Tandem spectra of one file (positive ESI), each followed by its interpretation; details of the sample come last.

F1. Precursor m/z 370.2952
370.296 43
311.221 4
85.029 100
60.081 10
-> Peaks explained: 85.029 C4H5O2+, 60.081 C3H10N+. Lipid: CAR 14:1 (C21H39NO4, [M+H]+). It comes off at 340 s.

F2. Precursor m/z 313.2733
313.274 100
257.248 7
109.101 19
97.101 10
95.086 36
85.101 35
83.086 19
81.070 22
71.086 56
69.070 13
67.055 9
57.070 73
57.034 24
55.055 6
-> The ion is C19H37O3+. It comes off at 364 s.

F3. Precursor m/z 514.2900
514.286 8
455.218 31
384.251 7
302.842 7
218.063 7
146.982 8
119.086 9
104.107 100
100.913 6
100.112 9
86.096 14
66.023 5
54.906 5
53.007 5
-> Main product ions: 455.218 C21H37NaO7P+, 104.107 C5H14NO+, 86.096 C5H12N+. Lipid LPC 16:2 (C24H46NO7P, [M+Na]+); chains and positions are not fixed. It comes off at 331 s.

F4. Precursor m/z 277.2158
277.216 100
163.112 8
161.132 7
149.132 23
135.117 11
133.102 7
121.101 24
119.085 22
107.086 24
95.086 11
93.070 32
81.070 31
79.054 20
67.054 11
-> The ion is C18H29O2+. Likely class: Fatty Acyls. It comes off at 264 s.

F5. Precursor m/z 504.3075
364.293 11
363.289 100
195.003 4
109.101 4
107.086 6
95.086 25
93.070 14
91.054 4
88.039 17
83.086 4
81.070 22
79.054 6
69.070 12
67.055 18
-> Fragment formulas: 363.289 C23H39O3+, 95.086 C7H11+, 81.070 C6H9+, 67.055 C5H7+. Level 3: LPE 20:3 | C25H46NO7P | [M+H]+. Double-bond position and branching are not determined. It comes off at 367 s.

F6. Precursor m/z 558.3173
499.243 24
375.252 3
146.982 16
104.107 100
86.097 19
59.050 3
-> Likely formula C26H50NO8P ([M+Na]+, ion C26H50NNaO8P+). It comes off at 298 s.

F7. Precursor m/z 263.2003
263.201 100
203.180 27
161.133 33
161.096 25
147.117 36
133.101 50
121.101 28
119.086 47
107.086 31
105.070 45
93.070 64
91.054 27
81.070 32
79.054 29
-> The ion is C17H27O2+. It comes off at 347 s.

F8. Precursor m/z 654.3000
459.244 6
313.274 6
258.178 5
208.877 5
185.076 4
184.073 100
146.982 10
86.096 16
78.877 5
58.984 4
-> Unknown. It comes off at 368 s.

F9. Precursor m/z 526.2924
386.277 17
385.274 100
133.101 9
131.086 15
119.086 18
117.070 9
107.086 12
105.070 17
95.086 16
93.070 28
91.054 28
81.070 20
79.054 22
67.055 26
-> lysophosphatidylethanolamine; LPE 22:6; C27H44NO7P; [M+H]+. It comes off at 356 s.

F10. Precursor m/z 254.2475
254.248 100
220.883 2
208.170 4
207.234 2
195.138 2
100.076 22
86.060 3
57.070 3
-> The ion is C16H32NO+. It comes off at 309 s.

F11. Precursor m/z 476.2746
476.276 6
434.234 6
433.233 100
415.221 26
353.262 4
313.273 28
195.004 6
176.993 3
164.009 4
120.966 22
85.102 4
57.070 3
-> [M+Na]+ of LPE 16:0, C21H44NO7P; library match, given at the level the spectrum supports. It comes off at 372 s.

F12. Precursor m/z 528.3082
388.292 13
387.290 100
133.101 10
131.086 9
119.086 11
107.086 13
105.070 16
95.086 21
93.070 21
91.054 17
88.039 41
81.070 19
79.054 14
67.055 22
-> Fragment formulas: 387.290 C25H39O3+, 93.070 C7H9+, 88.039 C3H6NO2+, 67.055 C5H7+. [M+H]+ of LPE 22:5, C27H46NO7P (rule-based lipid annotation). It comes off at 364 s.

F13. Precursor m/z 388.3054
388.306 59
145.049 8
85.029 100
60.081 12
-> acylcarnitine; CAR 14:0;O; C21H41NO5; [M+H]+. It comes off at 318 s.

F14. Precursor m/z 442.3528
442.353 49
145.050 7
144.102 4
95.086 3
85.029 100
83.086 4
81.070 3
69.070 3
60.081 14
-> Level 3: CAR 18:1;O | C25H47NO5 | [M+H]+. It comes off at 369 s.

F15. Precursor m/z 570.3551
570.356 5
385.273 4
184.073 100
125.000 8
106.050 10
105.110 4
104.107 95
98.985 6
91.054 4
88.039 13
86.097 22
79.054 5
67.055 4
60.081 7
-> Fragments: 184.073 C5H15NO4P+, 104.107 C5H14NO+, 88.039 C3H6NO2+, 86.097 C5H12N+. LPC 22:5, C30H52NO7P, [M+H]+; lysophosphatidylcholine by its class-specific fragments. It comes off at 371 s.

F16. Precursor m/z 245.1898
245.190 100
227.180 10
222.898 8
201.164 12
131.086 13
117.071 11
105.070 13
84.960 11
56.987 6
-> The ion is C17H25O+. It comes off at 348 s.

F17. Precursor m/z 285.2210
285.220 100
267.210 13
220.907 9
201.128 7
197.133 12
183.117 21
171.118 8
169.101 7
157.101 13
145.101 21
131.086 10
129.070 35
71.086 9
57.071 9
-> The ion is C20H29O+. It comes off at 349 s.

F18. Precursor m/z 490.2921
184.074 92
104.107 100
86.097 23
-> Peaks explained: 184.074 C5H15NO4P+, 104.107 C5H14NO+, 86.097 C5H12N+. lysophosphatidylcholine; LPC 16:3; C24H44NO7P; [M+H]+. It comes off at 320 s.

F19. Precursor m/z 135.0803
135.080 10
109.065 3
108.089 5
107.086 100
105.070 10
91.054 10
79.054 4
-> The ion is C9H11O+. Likely class: Benzene and substituted derivatives. It comes off at 333 s.

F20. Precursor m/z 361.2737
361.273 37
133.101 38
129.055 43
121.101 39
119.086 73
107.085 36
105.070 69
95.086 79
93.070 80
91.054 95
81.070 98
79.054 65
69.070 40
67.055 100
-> Fragments: 93.070 C7H9+, 91.054 C7H7+, 81.070 C6H9+, 67.055 C5H7+. The ion is C23H37O3+. It comes off at 355 s.

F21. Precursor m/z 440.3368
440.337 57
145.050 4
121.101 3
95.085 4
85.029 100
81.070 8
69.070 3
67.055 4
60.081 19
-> Assigned ions: 145.050 C6H9O4+, 95.085 C7H11+, 85.029 C4H5O2+, 81.070 C6H9+, 60.081 C3H10N+. Fragments are those of a acylcarnitine. Mass fits CAR 18:2;O, C25H45NO5, as [M+H]+. It comes off at 348 s.

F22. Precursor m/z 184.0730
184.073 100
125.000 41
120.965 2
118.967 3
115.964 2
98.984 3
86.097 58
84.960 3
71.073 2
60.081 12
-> Main product ions: 125.000 C2H6O4P+, 98.984 H4O4P+, 86.097 C5H12N+, 60.081 C3H10N+. The ion is C5H15NO4P+. It comes off at 365 s.

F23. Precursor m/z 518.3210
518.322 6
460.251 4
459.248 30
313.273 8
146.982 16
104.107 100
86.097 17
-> LPC 16:0, C24H50NO7P, [M+Na]+ (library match). It comes off at 373 s.

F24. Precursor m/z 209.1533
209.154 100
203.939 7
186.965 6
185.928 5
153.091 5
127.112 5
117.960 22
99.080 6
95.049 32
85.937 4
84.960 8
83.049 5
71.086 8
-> The ion is C13H21O2+. It comes off at 307 s.

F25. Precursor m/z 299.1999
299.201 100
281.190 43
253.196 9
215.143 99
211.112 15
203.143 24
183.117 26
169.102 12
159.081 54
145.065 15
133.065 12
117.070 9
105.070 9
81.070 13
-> Main product ions: 281.190 C20H25O+, 215.143 C15H19O+, 203.143 C14H19O+, 183.117 C14H15+, 159.081 C11H11O+, 145.065 C10H9O+. The ion is C20H27O2+. It comes off at 306 s.

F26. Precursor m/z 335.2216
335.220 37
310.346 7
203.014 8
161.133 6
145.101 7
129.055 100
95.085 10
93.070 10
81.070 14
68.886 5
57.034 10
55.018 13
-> Best ion formula, uncertain: C20H31O4+. It comes off at 357 s.
Ranked candidates for C20H30O4 [M+H]+: 0.36 [2-hydroxy-3-(4-octylphenoxy)propyl] prop-2-enoate, C=CC(=O)OCC(O)COc1ccc(CCCCCCCC)cc1; 0.64 not listed

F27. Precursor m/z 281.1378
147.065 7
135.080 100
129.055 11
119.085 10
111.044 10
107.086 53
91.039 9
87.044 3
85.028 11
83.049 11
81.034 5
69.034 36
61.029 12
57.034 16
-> The ion is C15H21O5+. It comes off at 333 s.
Ranked candidates for C15H22O6 [M+H-H2O]+: 0.27 Cc1ccc(C2OC(CO)C(O)C(C(O)CO)O2)cc1C; 0.09 Cc1ccc(C2OCC(O)C(C(O)C(O)CO)O2)cc1C; 0.07 Cc1ccc(C2OCC(O)C(C(O)C(O)CO)O2)c(C)c1; 0.57 not listed

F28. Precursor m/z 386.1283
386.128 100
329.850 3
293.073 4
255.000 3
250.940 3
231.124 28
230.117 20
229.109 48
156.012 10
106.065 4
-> Likely formula C18H19N5O3S ([M+H]+, ion C18H20N5O3S+). It comes off at 308 s.
Ranked candidates for C18H19N5O3S [M+H]+: 0.11 Nc1ccc(S(=O)(=O)Nc2nc3ccccc3nc2N2CCOCC2)cc1; 0.89 not listed

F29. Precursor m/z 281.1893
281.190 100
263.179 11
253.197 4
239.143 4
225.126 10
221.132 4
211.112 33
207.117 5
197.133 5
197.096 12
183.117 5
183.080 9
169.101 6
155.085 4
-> The ion is C20H25O+. It comes off at 270 s.
Ranked candidates for C20H28O3 [M+H-2H2O]+: 0.21 15-deoxy-PGJ2, CCCCCC=CC=C1C(=O)C=CC1CC=CCCCC(=O)O; 0.79 not listed

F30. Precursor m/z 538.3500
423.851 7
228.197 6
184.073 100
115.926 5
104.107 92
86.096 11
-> Fragment formulas: 184.073 C5H15NO4P+, 104.107 C5H14NO+, 86.096 C5H12N+. Lipid LPC 18:1;O (C26H52NO8P, [M+H]+); chains and positions are not fixed. It comes off at 314 s.

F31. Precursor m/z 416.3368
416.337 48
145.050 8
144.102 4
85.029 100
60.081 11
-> Lipid: CAR 16:0;O (C23H45NO5, [M+H]+). It comes off at 357 s.

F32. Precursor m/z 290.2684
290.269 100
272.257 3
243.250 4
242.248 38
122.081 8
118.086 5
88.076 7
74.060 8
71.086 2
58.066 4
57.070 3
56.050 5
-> The ion is C16H36NO3+. Likely class: Organonitrogen compounds. It comes off at 305 s.

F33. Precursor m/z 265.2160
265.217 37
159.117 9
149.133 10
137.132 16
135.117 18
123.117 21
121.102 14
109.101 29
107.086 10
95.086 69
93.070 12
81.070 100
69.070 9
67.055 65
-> The ion is C17H29O2+. It comes off at 361 s.

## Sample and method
Source: Mus musculus
Mass spectrometer: Q Exactive
Study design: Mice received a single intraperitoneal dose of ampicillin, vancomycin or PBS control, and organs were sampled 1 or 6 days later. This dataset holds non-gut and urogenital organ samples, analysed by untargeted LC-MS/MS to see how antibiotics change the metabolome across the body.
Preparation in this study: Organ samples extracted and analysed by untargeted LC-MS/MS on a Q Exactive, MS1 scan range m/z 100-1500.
Sex: female
Study: ABX 3D Mouse Plates 22-28
Repository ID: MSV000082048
